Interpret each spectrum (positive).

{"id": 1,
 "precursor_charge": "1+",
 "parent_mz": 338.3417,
 "ions": [[83.0855,9999,"C6H11+"],[93.0699,5341,"C7H9+"],[95.0851,6767,"C7H11+"],[97.0641,4726,"C6H9O+"],[97.1007,9672,"C7H13+"],[100.0757,5449,"C5H10NO+"],[107.0848,4885,"C8H11+"],[109.1007,4138,"C8H13+"],[111.0797,5156,"C7H11O+"],[114.0905,6249,"C6H12NO+"],[121.1009,7533,"C9H13+"],[135.1163,9794,"C10H15+"],[149.1316,6801,"C11H17+ (C11H27NO lost)"],[338.3414,6103,"precursor"]]}
Result: The ion is C22H44NO+. Class: Fatty Acyls. Retention 554 s.

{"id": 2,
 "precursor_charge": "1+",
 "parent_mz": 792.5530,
 "ions": [[109.1007,389],[159.1156,445,"C12H15+"],[184.0730,5234,"C5H15NO4P+"],[185.0762,644],[341.3065,360],[354.2803,356],[606.5635,407],[649.5157,357],[651.5347,9999,"C43H71O4+ (C2H8NO4P lost)"],[652.5377,4604],[653.5408,1049],[789.6123,614],[790.5326,585],[792.5453,385,"precursor"]]}
Result: The ion is C45H79NO8P+. Class: Glycerophospholipids. Retention 545 s.

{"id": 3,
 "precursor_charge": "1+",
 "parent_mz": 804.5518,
 "ions": [[86.0967,337],[146.9807,2602,"C2H5NaO4P+"],[184.0727,9999],[185.0747,462],[599.5023,729,"C39H67O4+"],[600.5076,459],[621.4852,4089],[622.4874,1976],[623.4916,546],[745.4775,2668,"C41H71NaO8P+ (C3H9N lost)"],[746.4824,1312],[804.5517,4318]]}
Result: The ion is C44H80NNaO8P+. Class: Glycerophospholipids. Retention 565 s.

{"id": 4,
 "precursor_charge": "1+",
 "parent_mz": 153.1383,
 "ions": [[96.0811,1474,"C6H10N+ (C3H7N lost)"],[97.0838,344],[98.0834,878],[111.0915,767,"C6H11N2+ (C3H6 lost)"],[125.1076,1251,"C7H13N2+ (C2H4 lost)"],[153.1382,9999,"precursor"]]}
Result: The ion is C9H17N2+. Class: Azepanes. Retention 655 s.

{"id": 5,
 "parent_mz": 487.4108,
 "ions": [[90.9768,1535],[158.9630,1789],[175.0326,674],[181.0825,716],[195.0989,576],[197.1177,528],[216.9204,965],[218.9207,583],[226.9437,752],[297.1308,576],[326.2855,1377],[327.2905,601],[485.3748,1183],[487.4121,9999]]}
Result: Not annotated. Retention 566 s.

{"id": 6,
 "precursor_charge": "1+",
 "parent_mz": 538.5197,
 "ions": [[200.9510,386],[252.2686,1144,"C17H34N+"],[264.2683,9999,"C18H34N+"],[265.2718,1987],[282.2784,1495,"C18H36NO+"]]}
Result: Level 3: Cer 18:1;O2/16:0 | C34H67NO3 | [M+H]+. Retention 647 s.

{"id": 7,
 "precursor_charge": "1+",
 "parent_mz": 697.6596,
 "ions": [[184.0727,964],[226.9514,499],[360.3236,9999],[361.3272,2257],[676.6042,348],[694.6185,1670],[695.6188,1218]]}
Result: The ion is C44H86N2NaO2+. Retention 555 s.

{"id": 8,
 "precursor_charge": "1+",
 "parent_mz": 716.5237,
 "ions": [[135.1146,643],[137.1318,754,"C10H17+"],[158.9623,559],[184.0727,1576,"C5H15NO4P+"],[226.9501,543],[239.2374,880],[253.1038,606],[337.2720,601,"C21H37O3+"],[361.2020,638],[365.2271,612],[381.2938,1582],[575.5038,9999],[576.5089,5283,"C33H71NO4P+ (C6H4O4 lost)"],[577.5191,817,"C37H69O4+ (C2H6NO4P lost)"]]}
Result: The ion is C39H75NO8P+. Retention 514 s.

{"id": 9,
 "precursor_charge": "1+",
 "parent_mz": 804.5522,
 "ions": [[146.9806,2049],[184.0725,9999,"C5H15NO4P+"],[200.9522,472],[226.9501,513],[599.5024,501,"C39H67O4+"],[600.5079,302],[621.4849,2988],[622.4898,1499],[745.4797,2192,"C43H70O8P+ (C3H9N lost)"],[746.4858,862],[747.4806,347],[804.5486,3015,"precursor"]]}
Result: [M+H]+ of PC 38:7, C46H78NO8P. Retention 598 s.

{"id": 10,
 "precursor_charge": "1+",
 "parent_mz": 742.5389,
 "ions": [[93.0692,425,"C7H9+"],[164.0061,439],[184.0727,1623,"C5H15NO4P+"],[200.9516,752],[226.9484,401],[239.2384,401],[263.2382,413],[265.2532,757],[339.2879,528,"C21H39O3+"],[599.5037,530],[601.5182,9999,"C39H69O4+ (C2H8NO4P lost)"],[602.5219,4462],[603.5285,1034],[703.4618,413]]}
Result: The ion is C41H77NO8P+. Class: Glycerophospholipids. Retention 523 s.

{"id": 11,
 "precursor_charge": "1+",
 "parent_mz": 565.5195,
 "ions": [[83.0855,1514,"C6H11+"],[95.0849,2319,"C7H11+"],[97.1011,2199,"C7H13+"],[109.1006,2262,"C8H13+"],[121.1006,2881,"C9H13+"],[123.1156,1363,"C9H15+"],[135.1159,3750,"C10H15+"],[139.1108,2118,"C9H15O+"],[149.1319,3662,"C11H17+"],[153.1272,2196,"C10H17O+"],[163.1471,2064,"C12H19+"],[247.2411,5414,"C18H31+"],[265.2521,9999,"C18H33O+"],[266.2532,2309]]}
Result: The ion is C36H69O4+. Class: Fatty Acyls. Retention 511 s.

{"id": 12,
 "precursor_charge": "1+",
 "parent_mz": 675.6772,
 "ions": [[97.1008,503,"C7H13+"],[109.1004,447,"C8H13+"],[111.1162,466,"C8H15+"],[114.0916,442,"C6H12NO+"],[128.1059,478,"C7H14NO+"],[135.1159,665,"C10H15+"],[142.1227,424,"C8H16NO+"],[149.1323,430,"C11H17+"],[163.1479,470,"C12H19+"],[303.3044,1494,"C22H39+"],[321.3149,2771,"C22H41O+"],[322.3194,592],[338.3418,9999,"C22H44NO+"],[339.3459,2536]]}
Result: The ion is C44H87N2O2+. Class: Fatty Acyls. Retention 553 s.

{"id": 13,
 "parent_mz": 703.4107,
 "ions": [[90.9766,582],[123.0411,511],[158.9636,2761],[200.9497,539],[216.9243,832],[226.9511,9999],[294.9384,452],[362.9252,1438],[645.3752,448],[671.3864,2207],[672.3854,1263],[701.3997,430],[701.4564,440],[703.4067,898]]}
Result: No annotation. Retention 626 s.

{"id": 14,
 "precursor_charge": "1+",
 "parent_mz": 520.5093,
 "ions": [[252.2690,1623],[253.2742,329],[264.2683,9999,"C18H34N+"],[265.2718,2257],[282.2801,1411]]}
Result: Lipid: Cer 18:1;O2/16:0 (C34H67NO3, [M+H-H2O]+). Double-bond positions are not determined. Retention 647 s.

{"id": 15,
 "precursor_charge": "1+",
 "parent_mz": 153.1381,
 "ions": [[96.0631,236],[96.0802,1027,"C6H10N+ (C3H7N lost)"],[98.0843,351],[125.1085,671],[136.0862,216],[153.1380,9999,"precursor"]]}
Result: The ion is C9H17N2+. Class: Azepanes. Retention 685 s.

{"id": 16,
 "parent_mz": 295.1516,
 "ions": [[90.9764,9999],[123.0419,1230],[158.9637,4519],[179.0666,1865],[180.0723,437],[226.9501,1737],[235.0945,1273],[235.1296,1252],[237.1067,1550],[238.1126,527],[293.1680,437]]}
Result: Unknown. Retention 627 s.

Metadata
Organism or sample type: Mus musculus
Mass spectrometer: maXis
Preparation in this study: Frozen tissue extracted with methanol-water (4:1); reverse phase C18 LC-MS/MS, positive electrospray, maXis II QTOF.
Extract: methanol-water (4:1)
Sex: female
Medium: protein restricted
Latitude and longitude as deposited: 32.88 N, 117.23 W
Method: C18 reverse phase, ESI positive, maXis II
Material: small intestine
Treatment: gavage of labeled Tyr-CA
Title: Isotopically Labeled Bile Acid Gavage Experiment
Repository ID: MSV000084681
